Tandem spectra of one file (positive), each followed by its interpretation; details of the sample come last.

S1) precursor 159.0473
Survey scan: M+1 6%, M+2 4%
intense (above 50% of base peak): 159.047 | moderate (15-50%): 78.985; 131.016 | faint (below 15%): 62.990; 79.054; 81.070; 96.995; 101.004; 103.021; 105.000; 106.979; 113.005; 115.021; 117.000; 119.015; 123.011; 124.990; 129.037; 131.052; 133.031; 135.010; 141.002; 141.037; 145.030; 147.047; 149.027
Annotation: Tentative composition C7H11O2S+. Another ion of the same compound would help confirm this. Observed at 84 s. Energy setting: 32.

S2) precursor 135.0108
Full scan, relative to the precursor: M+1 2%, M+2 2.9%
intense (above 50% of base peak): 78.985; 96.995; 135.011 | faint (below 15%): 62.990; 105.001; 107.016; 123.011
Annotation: Tentative composition C4H7O3S+. Observed at 84 s. Energy setting: 32.

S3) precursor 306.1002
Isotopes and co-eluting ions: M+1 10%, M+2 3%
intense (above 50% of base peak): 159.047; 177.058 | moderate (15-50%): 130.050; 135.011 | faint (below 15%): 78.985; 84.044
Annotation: C12H20NO6S+ fits the precursor and fragments; [M+H]+ of C12H19NO6S. Structure not assigned. Observed at 84 s. Energy setting: 32.

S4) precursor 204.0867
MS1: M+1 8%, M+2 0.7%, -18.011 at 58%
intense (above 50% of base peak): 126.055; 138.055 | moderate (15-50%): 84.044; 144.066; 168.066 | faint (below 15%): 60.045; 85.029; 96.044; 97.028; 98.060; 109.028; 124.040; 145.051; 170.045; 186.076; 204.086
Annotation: Ion formula C8H14NO5+; adduct and structure open. Observed at 84 s. Energy setting: 32.

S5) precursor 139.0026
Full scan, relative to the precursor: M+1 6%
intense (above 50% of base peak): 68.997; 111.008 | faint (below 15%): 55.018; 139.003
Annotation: Ion formula C6H3O4+; adduct and structure open. Observed at 84 s. Energy setting: 32.
Structure candidates for C6H4O5 [M+H-H2O]+, most likely first: 5% 2-hydroxy-6-oxopyran-4-carboxylic acid, O=C(O)c1cc(O)oc(=O)c1 | 5% 4-hydroxy-6-oxopyran-3-carboxylic acid, O=C(O)c1coc(=O)cc1O | 4% 4-hydroxy-6-oxopyran-2-carboxylic acid, O=C(O)c1cc(O)cc(=O)o1 | 86% other

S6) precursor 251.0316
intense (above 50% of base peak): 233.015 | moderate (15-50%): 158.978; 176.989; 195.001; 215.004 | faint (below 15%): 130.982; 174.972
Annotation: Unknown. Observed at 85 s. Energy setting: 32.

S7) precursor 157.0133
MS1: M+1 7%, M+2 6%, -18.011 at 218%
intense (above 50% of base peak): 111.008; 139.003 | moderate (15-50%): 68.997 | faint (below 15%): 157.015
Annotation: C6H5O5+; most likely C6H4O5 as [M+H]+. No structure assigned. Observed at 85 s. Energy setting: 32.
Structure candidates, most likely first: 10% 2-hydroxy-6-oxopyran-4-carboxylic acid, O=C(O)c1cc(O)oc(=O)c1 as [M+H]+ | 8% Citric acid, O=C(O)CC(O)(CC(=O)O)C(=O)O as [M+H-2H2O]+ | 7% 4-hydroxy-6-oxopyran-3-carboxylic acid, O=C(O)c1coc(=O)cc1O as [M+H]+ | 75% other

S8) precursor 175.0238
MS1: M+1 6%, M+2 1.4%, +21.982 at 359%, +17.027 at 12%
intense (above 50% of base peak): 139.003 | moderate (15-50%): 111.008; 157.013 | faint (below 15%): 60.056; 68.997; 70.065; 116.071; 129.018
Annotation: C6H7O6+; most likely C6H6O6 as [M+H]+. No structure assigned. Observed at 85 s. Energy setting: 32.
Structure candidates, most likely first: 44% Aconitic acid, O=C(O)C=C(CC(=O)O)C(=O)O as [M+H]+ | 18% 3,4-dihydroxyhexa-2,4-dienedioic acid, O=C(O)C=C(O)C(O)=CC(=O)O as [M+H]+ | 15% Citric acid, O=C(O)CC(O)(CC(=O)O)C(=O)O as [M+H-H2O]+ | 4% 4,5,6-trihydroxycyclohexane-1,2,3-trione, O=C1C(=O)C(O)C(O)C(O)C1=O as [M+H]+ | 19% other

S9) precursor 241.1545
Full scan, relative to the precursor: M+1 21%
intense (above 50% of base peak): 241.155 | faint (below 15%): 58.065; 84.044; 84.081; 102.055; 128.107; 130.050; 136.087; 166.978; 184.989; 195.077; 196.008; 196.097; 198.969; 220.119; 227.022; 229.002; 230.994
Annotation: Ion formula C12H21N2O3+; adduct and structure open. Observed at 86 s. Energy setting: 32.

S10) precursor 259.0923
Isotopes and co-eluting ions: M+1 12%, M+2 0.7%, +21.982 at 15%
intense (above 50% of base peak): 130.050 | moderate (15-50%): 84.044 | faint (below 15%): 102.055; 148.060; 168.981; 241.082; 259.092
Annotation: Ion formula C10H15N2O6+; adduct and structure open. Observed at 86 s. Energy setting: 32.

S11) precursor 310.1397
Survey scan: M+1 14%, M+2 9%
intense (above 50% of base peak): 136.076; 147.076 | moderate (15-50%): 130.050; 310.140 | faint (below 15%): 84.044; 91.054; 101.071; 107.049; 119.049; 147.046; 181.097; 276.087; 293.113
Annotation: Ion formula C14H20N3O5+; adduct and structure open. Class: Carboxylic acids and derivatives. Observed at 87 s. Energy setting: 32.

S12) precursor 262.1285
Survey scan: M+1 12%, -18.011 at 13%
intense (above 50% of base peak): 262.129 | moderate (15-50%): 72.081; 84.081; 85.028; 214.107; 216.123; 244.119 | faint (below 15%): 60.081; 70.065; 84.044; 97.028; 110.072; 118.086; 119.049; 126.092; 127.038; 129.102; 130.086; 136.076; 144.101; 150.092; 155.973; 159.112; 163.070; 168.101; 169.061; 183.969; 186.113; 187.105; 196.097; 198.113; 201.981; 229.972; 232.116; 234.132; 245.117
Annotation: Lipid: CAR 4:1;O2 (C11H19NO6, [M+H]+). Only the carbons, unsaturation and extra oxygens of the chain are known. Observed at 87 s. Energy setting: 32.

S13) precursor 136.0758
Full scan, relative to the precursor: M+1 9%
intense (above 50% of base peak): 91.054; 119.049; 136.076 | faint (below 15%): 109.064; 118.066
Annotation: Ion formula C8H10NO+; adduct and structure open. Possibly formed in the source. Observed at 88 s. Energy setting: 32.

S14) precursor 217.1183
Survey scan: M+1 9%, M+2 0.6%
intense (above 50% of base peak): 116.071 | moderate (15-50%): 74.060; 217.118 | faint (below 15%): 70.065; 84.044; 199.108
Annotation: C9H16N2O4, seen as [M+H]+. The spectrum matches H-thr-pro-oh, CC(O)C(N)C(=O)N1CCCC1C(=O)O (MSI level 2). Observed at 89 s. Energy setting: 32.

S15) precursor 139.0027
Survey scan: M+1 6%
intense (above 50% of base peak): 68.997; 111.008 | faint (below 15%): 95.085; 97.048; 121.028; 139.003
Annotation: Ion formula C6H3O4+; adduct and structure open. Observed at 89 s. Energy setting: 32.
Structure candidates for C6H4O5 [M+H-H2O]+, most likely first: 5% 2-hydroxy-6-oxopyran-4-carboxylic acid, O=C(O)c1cc(O)oc(=O)c1 | 5% 4-hydroxy-6-oxopyran-3-carboxylic acid, O=C(O)c1coc(=O)cc1O | 4% 4-hydroxy-6-oxopyran-2-carboxylic acid, O=C(O)c1cc(O)cc(=O)o1 | 86% other

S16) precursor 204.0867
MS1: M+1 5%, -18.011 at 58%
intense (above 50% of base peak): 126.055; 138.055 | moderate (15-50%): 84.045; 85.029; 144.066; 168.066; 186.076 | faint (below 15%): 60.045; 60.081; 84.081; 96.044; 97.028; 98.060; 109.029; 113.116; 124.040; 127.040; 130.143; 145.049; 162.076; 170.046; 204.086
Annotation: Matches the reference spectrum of N-acetylglucosamine. Formula C8H15NO6, ion [M+H-H2O]+, structure CC(O)=NC1C(O)OC(CO)C(O)C1O. The spectrum does not separate it from N-Acetyl-D-Mannosamine (CC(O)=NC(C=O)C(O)C(O)C(O)CO). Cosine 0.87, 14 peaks. Observed at 89 s. Energy setting: 32.

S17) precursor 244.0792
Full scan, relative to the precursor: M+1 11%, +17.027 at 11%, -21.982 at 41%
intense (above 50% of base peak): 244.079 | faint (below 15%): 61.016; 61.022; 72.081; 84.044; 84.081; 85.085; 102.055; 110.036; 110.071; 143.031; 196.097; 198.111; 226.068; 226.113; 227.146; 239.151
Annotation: C8H15NNaO6+; most likely C8H15NO6 as [M+Na]+. No structure assigned. Observed at 89 s. Energy setting: 32.
Structure candidates for C8H15NO6 [M+Na]+, most likely first: 10% N-Acetyl-D-Mannosamine, CC(=O)NC(C=O)C(O)C(O)C(O)CO | 6% N-acetylglucosamine, CC(=O)NC1C(O)OC(CO)C(O)C1O | 84% other

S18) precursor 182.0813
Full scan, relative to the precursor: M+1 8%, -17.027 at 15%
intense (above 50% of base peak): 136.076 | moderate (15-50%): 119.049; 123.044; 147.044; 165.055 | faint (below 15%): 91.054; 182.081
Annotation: C9H11NO3, seen as [M+H]+. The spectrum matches Tyrosine, NC(Cc1ccc(O)cc1)C(=O)O (MSI level 2). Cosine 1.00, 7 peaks. Observed at 91 s. Energy setting: 32.

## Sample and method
Species: Homo sapiens
Instrument: Thermo Q Exactive HF-X Orbitrap
Birth outcome: Not-live birth
Clinical group: low semen quality
Material: seminal plasma
Sample: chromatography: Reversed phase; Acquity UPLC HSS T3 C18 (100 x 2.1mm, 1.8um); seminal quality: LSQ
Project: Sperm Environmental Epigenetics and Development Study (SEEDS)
